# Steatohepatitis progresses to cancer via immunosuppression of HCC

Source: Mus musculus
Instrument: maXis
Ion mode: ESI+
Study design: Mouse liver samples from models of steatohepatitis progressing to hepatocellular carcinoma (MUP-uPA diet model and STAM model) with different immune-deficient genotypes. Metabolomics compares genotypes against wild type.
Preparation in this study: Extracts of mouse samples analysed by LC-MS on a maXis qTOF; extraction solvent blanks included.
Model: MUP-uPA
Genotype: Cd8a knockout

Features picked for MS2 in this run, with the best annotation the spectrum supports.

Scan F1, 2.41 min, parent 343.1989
(343.1978 923) [precursor],(341.2336 99),(341.1970 128),(327.1778 189),(326.1737 999) [C15H24N3O5+ loss of NH3],(310.1477 236),(309.1445 587),(306.0486 294),(294.0485 189),(239.1412 534) [C12H19N2O3+ loss of C3H8N2O2],(229.1557 696) [C11H21N2O3+ loss of C4H6N2O2],(229.1084 128),(227.1774 244) [C12H23N2O2+ loss of C3H4N2O3],(227.1283 151),(183.1517 118),(183.1175 133),(166.0857 97) [C9H12NO2+ loss of C6H15N3O3],(153.1020 99) [C8H13N2O+ loss of C7H14N2O4],(136.0771 99) [C8H10NO+],(125.0709 109) [C6H9N2O+],(116.0697 233) [C5H10NO2+],(86.0980 315) [C5H12N+]
Result: Likely formula C15H26N4O5 ([M+H]+, ion C15H27N4O5+).

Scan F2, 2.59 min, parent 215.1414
(215.1391 243) [precursor],(202.1441 26),(198.1310 21),(197.1292 96) [C10H17N2O2+ loss of H2O],(193.1258 24),(192.1301 25),(175.0589 29),(173.1407 104),(172.1344 999) [C9H18NO2+ loss of HNCO],(154.1246 791),(137.0960 52) [C9H13O+ loss of CH6N2O2],(136.1097 25),(131.0062 25),(120.0801 25),(109.1008 77) [C8H13+ loss of C2H6N2O3],(107.0173 32),(97.1042 21)
Result: Likely formula C10H18N2O3 ([M+H]+, ion C10H19N2O3+).
Structure candidates for C10H18N2O3 [M+H]+, most likely first: Dethiobiotin, CC1NC(=O)NC1CCCCCC(=O)O (38%); 2-[1-[(carbamoylamino)methyl]cyclohexyl]acetic acid, NC(=O)NCC1(CC(=O)O)CCCCC1 (16%); none of these (46%)

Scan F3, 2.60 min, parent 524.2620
(524.2612 999) [precursor],(521.2767 41),(506.2520 71) [C27H30F2N7O+ loss of H2O],(488.2374 53) [C27H28F2N7+ loss of 2 H2O],(470.2310 37) [C25H30F2N5O2+ loss of C2H2N2],(440.2184 77),(410.2133 44),(409.2079 72),(391.1853 38),(355.1680 38),(345.1833 145),(327.1689 37),(325.1617 59),(247.1461 47),(244.1201 131),(226.1106 50),(208.1021 45),(190.0889 62) [C6H10F2N5+],(178.0879 41),(142.0882 43),(120.0804 45),(116.0720 54) [C5H10NO2+]
Result: Ion C27H32F2N7O2+; neutral C27H31F2N7O2, RDBE 15; structure open.
